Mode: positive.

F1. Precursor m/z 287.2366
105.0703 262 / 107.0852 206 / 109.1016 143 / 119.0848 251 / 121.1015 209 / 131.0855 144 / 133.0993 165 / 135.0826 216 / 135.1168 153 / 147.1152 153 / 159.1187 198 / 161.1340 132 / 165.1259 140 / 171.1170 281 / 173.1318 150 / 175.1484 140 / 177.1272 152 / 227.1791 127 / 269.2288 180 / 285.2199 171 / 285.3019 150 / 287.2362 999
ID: Composition C20H31O+; not identified further. RT 18.9 min.
Fragment ions: 105.0703 C8H9+ loss of C12H22O | 107.0852 C8H11+ loss of C12H20O | 109.1016 C8H13+ loss of C12H18O | 119.0848 C9H11+ loss of C11H20O | 121.1015 C9H13+ loss of C11H18O | 131.0855 C10H11+ loss of C10H20O | 135.1168 C10H15+ loss of C10H16O | 147.1152 C11H15+ loss of C9H16O | 165.1259 C11H17O+ loss of C9H14 | 171.1170 C13H15+ loss of C7H16O | 173.1318 C13H17+ loss of C7H14O | 175.1484 C13H19+ loss of C7H12O | 177.1272 C12H17O+ loss of C8H14 | 227.1791 C17H23+ loss of C3H8O | 287.2362 C20H31O+ (precursor)

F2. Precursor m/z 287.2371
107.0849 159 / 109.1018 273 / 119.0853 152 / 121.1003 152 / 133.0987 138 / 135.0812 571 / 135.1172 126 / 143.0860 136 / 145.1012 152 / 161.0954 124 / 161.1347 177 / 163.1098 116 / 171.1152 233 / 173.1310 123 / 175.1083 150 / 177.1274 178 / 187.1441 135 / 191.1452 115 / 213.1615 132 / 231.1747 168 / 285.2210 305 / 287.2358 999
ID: Composition C20H31O+; not identified further. RT 14.9 min.
Fragment ions: 107.0849 C8H11+ loss of C12H20O | 109.1018 C8H13+ loss of C12H18O | 119.0853 C9H11+ loss of C11H20O | 121.1003 C9H13+ loss of C11H18O | 135.0812 C9H11O+ loss of C11H20 | 135.1172 C10H15+ loss of C10H16O | 143.0860 C11H11+ loss of C9H20O | 145.1012 C11H13+ loss of C9H18O | 161.0954 C11H13O+ loss of C9H18 | 171.1152 C13H15+ loss of C7H16O | 173.1310 C13H17+ loss of C7H14O | 177.1274 C12H17O+ loss of C8H14 | 213.1615 C16H21+ loss of C4H10O | 231.1747 C16H23O+ loss of C4H8 | 287.2358 C20H31O+ (precursor)

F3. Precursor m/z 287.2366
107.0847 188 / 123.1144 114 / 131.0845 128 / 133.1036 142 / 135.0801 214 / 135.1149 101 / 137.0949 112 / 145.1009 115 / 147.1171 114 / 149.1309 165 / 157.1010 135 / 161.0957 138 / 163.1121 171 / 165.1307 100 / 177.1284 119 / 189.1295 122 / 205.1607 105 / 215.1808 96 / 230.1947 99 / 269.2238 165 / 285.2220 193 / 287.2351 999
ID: Likely formula C20H30O ([M+H]+, ion C20H31O+). RT 18.9 min.
Fragment ions: 107.0847 C8H11+ loss of C12H20O | 131.0845 C10H11+ loss of C10H20O | 135.0801 C9H11O+ loss of C11H20 | 137.0949 C9H13O+ loss of C11H18 | 145.1009 C11H13+ loss of C9H18O | 147.1171 C11H15+ loss of C9H16O | 149.1309 C11H17+ loss of C9H14O | 157.1010 C12H13+ loss of C8H18O | 161.0957 C11H13O+ loss of C9H18 | 163.1121 C11H15O+ loss of C9H16 | 177.1284 C12H17O+ loss of C8H14 | 269.2238 C20H29+ loss of H2O | 287.2351 C20H31O+ (precursor)

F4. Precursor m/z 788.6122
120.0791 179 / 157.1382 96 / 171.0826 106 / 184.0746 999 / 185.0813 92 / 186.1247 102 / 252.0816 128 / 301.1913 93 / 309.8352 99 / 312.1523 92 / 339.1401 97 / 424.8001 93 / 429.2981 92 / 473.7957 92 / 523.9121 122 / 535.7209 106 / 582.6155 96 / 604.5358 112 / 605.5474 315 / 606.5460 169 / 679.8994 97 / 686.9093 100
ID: [M+H]+ of PC 36:1, C44H86NO8P (rule-based lipid annotation). RT 11.6 min.
Fragment ions: 184.0746 C12H10NO+ | 185.0813 C9H13O4+ | 301.1913 C16H30O3P+ | 582.6155 C38H80NO2+ | 605.5474 C39H73O4+ loss of C5H14NO4P | 606.5460 C38H72NO4+ loss of C6H15O4P

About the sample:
Acquired on: maXis
Run details: run type: blank; method: aqueous extract, maXis
Dataset: Human dataset
